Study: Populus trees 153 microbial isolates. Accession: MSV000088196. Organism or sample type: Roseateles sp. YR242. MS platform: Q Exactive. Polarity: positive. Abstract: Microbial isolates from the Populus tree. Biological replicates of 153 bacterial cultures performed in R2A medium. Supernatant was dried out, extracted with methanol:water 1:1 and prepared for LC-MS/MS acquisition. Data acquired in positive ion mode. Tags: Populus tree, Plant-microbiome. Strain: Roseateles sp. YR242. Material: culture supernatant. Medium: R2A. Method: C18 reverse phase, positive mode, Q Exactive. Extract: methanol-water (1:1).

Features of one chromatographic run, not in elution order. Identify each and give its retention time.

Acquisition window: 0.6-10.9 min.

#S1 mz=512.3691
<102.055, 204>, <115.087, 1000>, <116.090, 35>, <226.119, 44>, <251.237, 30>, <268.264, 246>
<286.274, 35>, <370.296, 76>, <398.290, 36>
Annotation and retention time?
Likely formula C27H49N3O6 ([M+H]+, ion C27H50N3O6+). Class: Carboxylic acids and derivatives. RT 7.3 min.
Fragment ions: 102.055 C4H8NO2+; 115.087 C5H11N2O+; 226.119 C10H16N3O3+; 268.264 C17H34NO+; 370.296 C21H40NO4+
Chance of each structure for C27H49N3O6 [M+H]+: CCCCCCCCCCCCCCC(O)CC(=O)NC(CCC(=O)O)C(=O)N1CCCC1C(N)=O (in silico): 0.06; CCCCCCCCCCCCCCC(O)CC(=O)NC(CCC(=O)O)C(=O)NC1CCCNC1=O (in silico): 0.04; not listed: 0.90

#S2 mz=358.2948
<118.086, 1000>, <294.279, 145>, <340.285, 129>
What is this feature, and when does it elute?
Composition C20H40NO4+; not identified further. Class: Carboxylic acids and derivatives. RT 6.7 min.
Fragment ions: 118.086 C5H12NO2+; 294.279 C19H36NO+; 340.285 C20H38NO3+

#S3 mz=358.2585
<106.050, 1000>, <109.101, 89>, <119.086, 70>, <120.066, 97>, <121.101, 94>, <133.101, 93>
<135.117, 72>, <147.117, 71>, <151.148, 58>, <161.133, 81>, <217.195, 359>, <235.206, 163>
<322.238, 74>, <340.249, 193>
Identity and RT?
Likely formula C19H35NO5 ([M+H]+, ion C19H36NO5+). Class: Carboxylic acids and derivatives. RT 6.1 min.
Fragment ions: 106.050 C3H8NO3+; 109.101 C8H13+; 119.086 C9H11+; 121.101 C9H13+; 133.101 C10H13+; 135.117 C10H15+; 147.117 C11H15+; 151.148 C11H19+; 161.133 C12H17+; 217.195 C16H25+; 235.206 C16H27O+; 322.238 C19H32NO3+; 340.249 C19H34NO4+

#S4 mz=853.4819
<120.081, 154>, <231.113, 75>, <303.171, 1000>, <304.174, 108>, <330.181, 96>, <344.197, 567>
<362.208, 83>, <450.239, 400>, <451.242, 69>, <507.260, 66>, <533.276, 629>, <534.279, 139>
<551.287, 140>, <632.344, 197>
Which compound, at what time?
Likely formula C43H61N7O10 ([M+NH4]+, ion C43H65N8O10+). RT 5.7 min.
Fragment ions: 231.113 C13H15N2O2+; 303.171 C17H23N2O3+; 330.181 C18H24N3O3+; 344.197 C19H26N3O3+; 362.208 C19H28N3O4+

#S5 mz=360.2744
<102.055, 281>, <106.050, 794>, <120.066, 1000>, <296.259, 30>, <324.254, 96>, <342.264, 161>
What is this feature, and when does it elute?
Likely formula C19H37NO5 ([M+H]+, ion C19H38NO5+). Class: Carboxylic acids and derivatives. RT 5.9 min.
Fragment ions: 102.055 C4H8NO2+; 106.050 C3H8NO3+; 324.254 C19H34NO3+; 342.264 C19H36NO4+
Chance of each structure for C19H37NO5 [M+H]+: CC(O)C(NC(=O)CCCCCCCCCCCCCCO)C(=O)O (in silico): 0.09; CCCCCCCCCCCCC(O)CC(=O)NC(C(=O)O)C(C)O (in silico): 0.05; 4-hydroxy-2-(3-hydroxypentadecanoylamino)butanoic acid, CCCCCCCCCCCCC(O)CC(=O)NC(CCO)C(=O)O (in silico): 0.03; not listed: 0.83

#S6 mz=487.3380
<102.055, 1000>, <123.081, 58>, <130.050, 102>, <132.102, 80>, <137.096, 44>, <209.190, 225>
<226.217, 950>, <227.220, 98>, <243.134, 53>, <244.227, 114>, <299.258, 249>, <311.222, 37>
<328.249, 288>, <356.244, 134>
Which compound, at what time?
Likely formula C25H46N2O7 ([M+H]+, ion C25H47N2O7+). Class: Carboxylic acids and derivatives. RT 7.2 min.
Fragment ions: 102.055 C4H8NO2+; 123.081 C8H11O+; 130.050 C5H8NO3+; 132.102 C6H14NO2+; 137.096 C9H13O+; 209.190 C14H25O+; 226.217 C14H28NO+; 243.134 C11H19N2O4+; 244.227 C14H30NO2+; 299.258 C18H35O3+; 328.249 C18H34NO4+; 356.244 C19H34NO5+
Chance of each structure for C25H46N2O7 [M+H]+: Gageotetrin A, CCC(C)CCCCCCCC(O)CC(=O)NC(CCC(=O)O)C(=O)NC(CC(C)C)C(=O)O: 0.13; CCCCCCCCCCCC(O)CC(=O)NC(CCC(=O)O)C(=O)NC(CC(C)C)C(=O)O (in silico): 0.06; CCCCCCCCCCCC(O)CC(=O)NC(CCC(=O)O)C(=O)NC(C(=O)O)C(C)CC (in silico): 0.03; not listed: 0.78

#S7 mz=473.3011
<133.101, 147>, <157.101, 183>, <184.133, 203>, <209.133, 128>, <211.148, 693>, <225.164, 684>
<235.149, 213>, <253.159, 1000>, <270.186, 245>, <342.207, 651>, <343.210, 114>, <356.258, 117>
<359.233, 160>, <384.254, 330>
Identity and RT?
C27H41N2O5+ fits the precursor and fragments; [M+H]+ of C27H40N2O5. Structure not assigned. RT 5.5 min.
Fragment ions: 133.101 C10H13+; 157.101 C12H13+; 184.133 C10H18NO2+; 209.133 C16H17+; 211.148 C16H19+; 225.164 C17H21+; 235.149 C18H19+; 253.159 C18H21O+; 270.186 C18H24NO+; 342.207 C21H28NO3+; 356.258 C23H34NO2+; 359.233 C21H31N2O3+; 384.254 C24H34NO3+

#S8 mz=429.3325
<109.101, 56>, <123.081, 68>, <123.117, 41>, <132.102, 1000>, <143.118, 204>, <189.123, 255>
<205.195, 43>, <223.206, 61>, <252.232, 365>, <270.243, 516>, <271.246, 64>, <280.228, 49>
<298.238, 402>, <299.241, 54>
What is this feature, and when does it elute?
Likely formula C23H44N2O5 ([M+H]+, ion C23H45N2O5+). Class: Carboxylic acids and derivatives. RT 7.5 min.
Fragment ions: 109.101 C8H13+; 123.081 C8H11O+; 123.117 C9H15+; 132.102 C6H14NO2+; 143.118 C7H15N2O+; 189.123 C8H17N2O3+; 205.195 C15H25+; 223.206 C15H27O+; 252.232 C16H30NO+; 270.243 C16H32NO2+; 280.228 C17H30NO2+; 298.238 C17H32NO3+

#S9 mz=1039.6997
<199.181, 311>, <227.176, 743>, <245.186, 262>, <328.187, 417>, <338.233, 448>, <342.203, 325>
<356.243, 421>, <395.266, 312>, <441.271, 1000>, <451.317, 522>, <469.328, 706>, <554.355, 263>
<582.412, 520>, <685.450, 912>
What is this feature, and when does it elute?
[M+NH4]+ of C52H91N7O13: Surfactin B, CC(C)CCCCCCCCC1CC(=O)NC(CCC(=O)O)C(=O)NC(CC(C)C)C(=O)NC(CC(C)C)C(=O)NC(C(C)C)C(=O)NC(CC(=O)O)C(=O)NC(CC(C)C)C(=O)NC(CC(C)C)C(=O)O1, or an isomer much like it. Class: Peptidomimetics. RT 8.4 min.
Fragment ions: 199.181 C11H23N2O+; 227.176 C12H23N2O2+; 245.186 C12H25N2O3+; 338.233 C19H32NO4+
Chance of each structure for C52H91N7O13 [M+NH4]+: Surfactin B, CC(C)CCCCCCCCC1CC(=O)NC(CCC(=O)O)C(=O)NC(CC(C)C)C(=O)NC(CC(C)C)C(=O)NC(C(C)C)C(=O)NC(CC(=O)O)C(=O)NC(CC(C)C)C(=O)NC(CC(C)C)C(=O)O1: 0.07; Surfactin, CCCCCCCCCCCC1CC(=O)NC(CCC(=O)O)C(=O)NC(CC(C)C)C(=O)NC(CC(C)C)C(=O)NC(C(C)C)C(=O)NC(CC(=O)O)C(=O)NC(CC(C)C)C(=O)NC(CC(C)C)C(=O)O1: 0.05; not listed: 0.88

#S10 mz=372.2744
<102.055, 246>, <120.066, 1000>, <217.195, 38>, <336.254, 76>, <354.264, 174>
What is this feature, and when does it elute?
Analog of Thr-C15:0 (CCCCCCCCCCCCCCC(=O)NC(C(=O)O)C(C)O); mass difference +27.9949, +CO. (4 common, 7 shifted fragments) So [M+H]+ of C20H37NO5. Treat the relationship as a lead only. RT 5.7 min.
Fragment ions: 102.055 C4H8NO2+; 336.254 C20H34NO3+; 354.264 C20H36NO4+

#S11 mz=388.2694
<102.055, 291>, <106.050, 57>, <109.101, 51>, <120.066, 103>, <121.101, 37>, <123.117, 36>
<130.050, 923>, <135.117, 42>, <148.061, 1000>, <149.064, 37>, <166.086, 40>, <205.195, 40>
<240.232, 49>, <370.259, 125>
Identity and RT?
Likely formula C20H37NO6 ([M+H]+, ion C20H38NO6+). Class: Carboxylic acids and derivatives. RT 6.9 min.
Fragment ions: 102.055 C4H8NO2+; 106.050 C3H8NO3+; 109.101 C8H13+; 130.050 C5H8NO3+; 135.117 C10H15+; 148.061 C5H10NO4+; 166.086 C9H12NO2+; 205.195 C15H25+; 240.232 C15H30NO+; 370.259 C20H36NO5+

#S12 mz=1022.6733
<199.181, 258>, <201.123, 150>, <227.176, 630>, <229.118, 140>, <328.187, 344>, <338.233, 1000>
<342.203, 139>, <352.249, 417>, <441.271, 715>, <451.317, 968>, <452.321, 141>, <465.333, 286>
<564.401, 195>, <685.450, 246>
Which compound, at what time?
[M+H]+ of C52H91N7O13: Surfactin B, CC(C)CCCCCCCCC1CC(=O)NC(CCC(=O)O)C(=O)NC(CC(C)C)C(=O)NC(CC(C)C)C(=O)NC(C(C)C)C(=O)NC(CC(=O)O)C(=O)NC(CC(C)C)C(=O)NC(CC(C)C)C(=O)O1, or an isomer much like it. Class: Peptidomimetics. RT 8.2 min.
Fragment ions: 199.181 C11H23N2O+; 201.123 C9H17N2O3+; 227.176 C12H23N2O2+; 229.118 C10H17N2O4+; 328.187 C15H26N3O5+; 342.203 C16H28N3O5+
Chance of each structure for C52H91N7O13 [M+H]+: Surfactin, CCCCCCCCCCCC1CC(=O)NC(CCC(=O)O)C(=O)NC(CC(C)C)C(=O)NC(CC(C)C)C(=O)NC(C(C)C)C(=O)NC(CC(=O)O)C(=O)NC(CC(C)C)C(=O)NC(CC(C)C)C(=O)O1: 0.07; Surfactin B, CC(C)CCCCCCCCC1CC(=O)NC(CCC(=O)O)C(=O)NC(CC(C)C)C(=O)NC(CC(C)C)C(=O)NC(C(C)C)C(=O)NC(CC(=O)O)C(=O)NC(CC(C)C)C(=O)NC(CC(C)C)C(=O)O1: 0.07; CCC(C)C1NC(=O)C(CC(C)C)NC(=O)C(CC(=O)O)NC(=O)C(C(C)C)NC(=O)C(CC(C)C)NC(=O)C(CC(C)C)NC(=O)C(CCC(=O)O)NC(=O)CC(CCCCCCCCC(C)C)OC1=O: 0.04; not listed: 0.82

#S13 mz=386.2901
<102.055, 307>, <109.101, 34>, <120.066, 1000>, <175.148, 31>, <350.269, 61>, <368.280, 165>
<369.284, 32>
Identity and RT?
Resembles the [M+H]+ spectrum of Thr-C15:0 (CCCCCCCCCCCCCCC(=O)NC(C(=O)O)C(C)O, m/z 344.2795); the precursor differs by +C2H2O. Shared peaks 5, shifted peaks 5. Likely C21H39NO5, observed as [M+H]+. The formula is firmer than the structure. RT 6.3 min.
Fragment ions: 102.055 C4H8NO2+; 109.101 C8H13+; 350.269 C21H36NO3+; 368.280 C21H38NO4+

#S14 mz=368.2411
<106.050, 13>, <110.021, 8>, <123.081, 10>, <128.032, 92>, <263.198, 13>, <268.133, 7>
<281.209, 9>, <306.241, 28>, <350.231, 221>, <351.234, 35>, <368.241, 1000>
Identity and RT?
Likely formula C18H35NO5 ([M+Na]+, ion C18H35NNaO5+). RT 5.5 min.
Fragment ions: 106.050 C3H8NO3+; 123.081 C8H11O+; 128.032 C3H7NNaO3+; 263.198 C15H28NaO2+; 281.209 C15H30NaO3+; 306.241 C17H33NNaO2+; 350.231 C18H33NNaO4+; 368.241 C18H35NNaO5+ precursor

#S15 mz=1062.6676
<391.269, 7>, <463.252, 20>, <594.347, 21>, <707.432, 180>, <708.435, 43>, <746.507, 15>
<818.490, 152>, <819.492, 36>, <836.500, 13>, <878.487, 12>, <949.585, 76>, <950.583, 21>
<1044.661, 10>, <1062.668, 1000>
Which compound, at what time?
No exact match. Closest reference: Surfactin B, CC(C)CCCCCCCCC1CC(=O)NC(CCC(=O)O)C(=O)NC(CC(C)C)C(=O)NC(CC(C)C)C(=O)NC(C(C)C)C(=O)NC(CC(=O)O)C(=O)NC(CC(C)C)C(=O)NC(CC(C)C)C(=O)O1 ([M+Na]+ 1044.6567), shifted by +18.0106 (+H2O). 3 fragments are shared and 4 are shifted. Ion formula C52H93N7NaO14+. The link is tentative. RT 7.9 min.
Fragment ions: 1044.661 C52H91N7NaO13+; 1062.668 C52H93N7NaO14+ precursor

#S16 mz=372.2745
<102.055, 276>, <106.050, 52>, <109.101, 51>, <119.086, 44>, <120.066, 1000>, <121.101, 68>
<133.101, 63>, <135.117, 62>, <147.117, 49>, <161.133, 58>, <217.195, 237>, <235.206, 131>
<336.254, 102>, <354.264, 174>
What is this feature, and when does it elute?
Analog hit: 3-hydroxylauroyl homoserine | CCCCCCCCCC(O)CC(=O)NC(CCO)C(=O)O | [M+H]+ | delta +54.0470 | +C4H6. 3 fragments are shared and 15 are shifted. Formula C20H37NO5, [M+H]+. The formula is firmer than the structure. RT 6.3 min.
Fragment ions: 102.055 C4H8NO2+; 109.101 C8H13+; 121.101 C9H13+; 133.101 C10H13+; 135.117 C10H15+; 147.117 C11H15+; 161.133 C12H17+; 235.206 C16H27O+; 336.254 C20H34NO3+; 354.264 C20H36NO4+

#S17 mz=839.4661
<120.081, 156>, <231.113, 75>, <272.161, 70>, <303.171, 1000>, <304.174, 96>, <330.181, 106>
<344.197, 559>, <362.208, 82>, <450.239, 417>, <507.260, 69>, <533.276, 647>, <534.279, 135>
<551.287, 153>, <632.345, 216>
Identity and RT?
Likely formula C42H59N7O10 ([M+NH4]+, ion C42H63N8O10+). Class: Carboxylic acids and derivatives. RT 5.3 min.
Fragment ions: 231.113 C13H15N2O2+; 272.161 C12H22N3O4+; 303.171 C17H23N2O3+; 330.181 C18H24N3O3+; 344.197 C19H26N3O3+
Chance of each structure for C42H59N7O10 [M+NH4]+: Nobilamide A, CC=C(NC(=O)C(C)NC(=O)C(NC(=O)C(NC(=O)C(Cc1ccccc1)NC(=O)C(CC(C)C)NC(=O)C(Cc1ccccc1)NC(C)=O)C(C)O)C(C)C)C(=O)O: 0.20; not listed: 0.80

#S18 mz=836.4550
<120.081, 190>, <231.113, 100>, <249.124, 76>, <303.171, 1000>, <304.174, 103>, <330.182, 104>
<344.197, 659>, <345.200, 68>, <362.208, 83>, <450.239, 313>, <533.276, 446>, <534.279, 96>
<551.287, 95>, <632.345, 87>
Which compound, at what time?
Likely formula C43H61N7O10 ([M+H]+, ion C43H62N7O10+). RT 5.7 min.
Fragment ions: 231.113 C13H15N2O2+; 249.124 C13H17N2O3+; 303.171 C17H23N2O3+; 330.182 C18H24N3O3+; 344.197 C19H26N3O3+

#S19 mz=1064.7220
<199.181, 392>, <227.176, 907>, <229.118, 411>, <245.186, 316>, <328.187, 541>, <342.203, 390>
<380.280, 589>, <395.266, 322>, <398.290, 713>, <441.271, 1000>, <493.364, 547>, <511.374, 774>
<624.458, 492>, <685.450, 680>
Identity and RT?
Likely formula C55H97N7O13 ([M+H]+, ion C55H98N7O13+). Class: Peptidomimetics. RT 8.7 min.
Fragment ions: 199.181 C11H23N2O+; 227.176 C12H23N2O2+; 229.118 C10H17N2O4+; 245.186 C12H25N2O3+; 380.280 C22H38NO4+

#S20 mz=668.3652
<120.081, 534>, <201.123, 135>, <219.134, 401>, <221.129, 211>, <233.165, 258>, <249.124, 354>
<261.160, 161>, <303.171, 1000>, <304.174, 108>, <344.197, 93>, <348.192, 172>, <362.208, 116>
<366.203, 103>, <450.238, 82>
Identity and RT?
Likely formula C35H49N5O8 ([M+H]+, ion C35H50N5O8+). Class: Carboxylic acids and derivatives. RT 5.4 min.
Fragment ions: 201.123 C9H17N2O3+; 219.134 C9H19N2O4+; 221.129 C12H17N2O2+; 233.165 C14H21N2O+; 249.124 C13H17N2O3+; 261.160 C15H21N2O2+; 303.171 C17H23N2O3+; 344.197 C19H26N3O3+; 348.192 C18H26N3O4+; 362.208 C19H28N3O4+; 366.203 C18H28N3O5+; 450.238 C26H32N3O4+
Chance of each structure for C35H49N5O8 [M+H]+: CC(=O)NC(Cc1ccccc1)C(=O)NC(CC(C)C)C(=O)NC(Cc1ccccc1)C(=O)NC(C(=O)NC(C(=O)O)C(C)C)C(C)O (in silico): 0.16; not listed: 0.84

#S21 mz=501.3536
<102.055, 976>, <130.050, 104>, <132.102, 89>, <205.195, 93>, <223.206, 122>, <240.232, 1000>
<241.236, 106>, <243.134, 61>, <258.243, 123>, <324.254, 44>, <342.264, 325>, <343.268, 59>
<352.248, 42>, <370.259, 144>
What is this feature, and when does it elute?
Likely formula C26H48N2O7 ([M+H]+, ion C26H49N2O7+). Class: Carboxylic acids and derivatives. RT 7.4 min.
Fragment ions: 102.055 C4H8NO2+; 130.050 C5H8NO3+; 132.102 C6H14NO2+; 205.195 C15H25+; 223.206 C15H27O+; 240.232 C15H30NO+; 243.134 C11H19N2O4+; 258.243 C15H32NO2+; 324.254 C19H34NO3+; 342.264 C19H36NO4+; 352.248 C20H34NO4+; 370.259 C20H36NO5+

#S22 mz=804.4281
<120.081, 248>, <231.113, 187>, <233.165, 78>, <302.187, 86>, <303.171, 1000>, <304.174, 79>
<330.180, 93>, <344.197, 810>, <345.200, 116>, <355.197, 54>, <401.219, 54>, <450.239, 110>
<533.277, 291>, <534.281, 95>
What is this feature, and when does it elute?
Likely formula C42H57N7O9 ([M+H]+, ion C42H58N7O9+). RT 6.7 min.
Fragment ions: 231.113 C13H15N2O2+; 233.165 C14H21N2O+; 302.187 C17H24N3O2+; 303.171 C17H23N2O3+; 344.197 C19H26N3O3+
Chance of each structure for C42H57N7O9 [M+H]+: CC=C1NC(=O)C(C)NC(=O)C(C(C)C)NC(=O)C(NC(=O)C(Cc2ccccc2)NC(=O)C(CC(C)C)NC(=O)C(Cc2ccccc2)NC(C)=O)C(C)OC1=O: 0.44; not listed: 0.56

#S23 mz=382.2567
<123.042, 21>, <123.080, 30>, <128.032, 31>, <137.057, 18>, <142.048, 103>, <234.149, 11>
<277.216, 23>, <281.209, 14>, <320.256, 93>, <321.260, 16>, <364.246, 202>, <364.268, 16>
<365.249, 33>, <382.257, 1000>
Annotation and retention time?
Likely formula C19H37NO5 ([M+Na]+, ion C19H37NNaO5+). Class: Carboxylic acids and derivatives. RT 5.9 min.
Fragment ions: 123.042 C5H8NaO2+; 123.080 C8H11O+; 128.032 C3H7NNaO3+; 137.057 C6H10NaO2+; 142.048 C4H9NNaO3+; 277.216 C18H29O2+; 281.209 C15H30NaO3+; 320.256 C18H35NNaO2+; 364.246 C19H35NNaO4+; 382.257 C19H37NNaO5+ precursor
Chance of each structure for C19H37NO5 [M+Na]+: CCCCCCCCCCCCC(O)CC(=O)NC(C(=O)O)C(C)O (in silico): 0.14; not listed: 0.86

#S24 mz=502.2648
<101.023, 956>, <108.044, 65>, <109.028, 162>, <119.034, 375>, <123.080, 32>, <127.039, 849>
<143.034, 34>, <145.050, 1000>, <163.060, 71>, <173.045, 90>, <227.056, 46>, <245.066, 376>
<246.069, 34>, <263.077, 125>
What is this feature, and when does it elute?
Likely formula C24H36O10 ([M+NH4]+, ion C24H40NO10+). RT 5.2 min.
Fragment ions: 101.023 C4H5O3+; 109.028 C6H5O2+; 119.034 C4H7O4+; 127.039 C6H7O3+; 145.050 C6H9O4+; 163.060 C6H11O5+; 173.045 C7H9O5+; 227.056 C10H11O6+; 245.066 C10H13O7+; 263.077 C10H15O8+

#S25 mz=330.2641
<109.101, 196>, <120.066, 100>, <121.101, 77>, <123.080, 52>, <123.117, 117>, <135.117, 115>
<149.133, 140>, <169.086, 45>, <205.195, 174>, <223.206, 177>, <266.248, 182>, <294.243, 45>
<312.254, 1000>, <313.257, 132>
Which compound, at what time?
Likely formula C18H35NO4 ([M+H]+, ion C18H36NO4+). RT 6.1 min.
Fragment ions: 109.101 C8H13+; 121.101 C9H13+; 123.080 C8H11O+; 123.117 C9H15+; 135.117 C10H15+; 149.133 C11H17+; 169.086 C9H13O3+; 205.195 C15H25+; 223.206 C15H27O+; 266.248 C17H32NO+; 294.243 C18H32NO2+; 312.254 C18H34NO3+

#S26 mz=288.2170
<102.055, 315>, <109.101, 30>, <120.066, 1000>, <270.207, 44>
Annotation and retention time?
Composition C15H30NO4+; not identified further. Class: Carboxylic acids and derivatives. RT 6.0 min.
Fragment ions: 102.055 C4H8NO2+; 270.207 C15H28NO3+

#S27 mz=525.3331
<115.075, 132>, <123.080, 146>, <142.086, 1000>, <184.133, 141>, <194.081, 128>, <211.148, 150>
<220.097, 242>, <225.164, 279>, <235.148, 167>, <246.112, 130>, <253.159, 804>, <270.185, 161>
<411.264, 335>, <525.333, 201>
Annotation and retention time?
Composition C31H45N2O5+; not identified further. RT 6.0 min.
Fragment ions: 115.075 C6H11O2+; 123.080 C8H11O+; 142.086 C7H12NO2+; 184.133 C10H18NO2+; 194.081 C10H12NO3+; 211.148 C16H19+; 220.097 C12H14NO3+; 225.164 C17H21+; 235.148 C18H19+; 246.112 C14H16NO3+; 253.159 C18H21O+; 270.185 C18H24NO+; 411.264 C25H35N2O3+; 525.333 C31H45N2O5+ precursor

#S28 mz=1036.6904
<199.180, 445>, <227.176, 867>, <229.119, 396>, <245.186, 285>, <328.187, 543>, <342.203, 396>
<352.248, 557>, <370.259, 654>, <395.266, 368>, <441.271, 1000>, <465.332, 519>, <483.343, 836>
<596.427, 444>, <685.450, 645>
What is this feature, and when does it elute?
Composition C53H94N7O13+; not identified further. RT 8.7 min.
Fragment ions: 199.180 C11H23N2O+; 227.176 C12H23N2O2+; 229.119 C10H17N2O4+; 245.186 C12H25N2O3+; 328.187 C15H26N3O5+; 342.203 C16H28N3O5+; 352.248 C20H34NO4+

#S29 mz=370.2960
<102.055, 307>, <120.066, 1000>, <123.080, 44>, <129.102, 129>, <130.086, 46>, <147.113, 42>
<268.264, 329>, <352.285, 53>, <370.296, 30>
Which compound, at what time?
Composition C21H40NO4+; not identified further. Class: Carboxylic acids and derivatives. RT 6.5 min.
Fragment ions: 102.055 C4H8NO2+; 123.080 C8H11O+; 130.086 C6H12NO2+; 268.264 C17H34NO+; 352.285 C21H38NO3+; 370.296 C21H40NO4+ precursor

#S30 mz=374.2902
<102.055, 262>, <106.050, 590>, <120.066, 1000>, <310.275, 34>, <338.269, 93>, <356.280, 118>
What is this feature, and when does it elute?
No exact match. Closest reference: Thr-C15:0, CCCCCCCCCCCCCCC(=O)NC(C(=O)O)C(C)O ([M+H]+ 344.2795), shifted by +30.0106 (+CH2O). 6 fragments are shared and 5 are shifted. So [M+H]+ of C20H39NO5. The scaffold is a hypothesis. RT 6.2 min.
Fragment ions: 102.055 C4H8NO2+; 310.275 C19H36NO2+; 338.269 C20H36NO3+; 356.280 C20H38NO4+
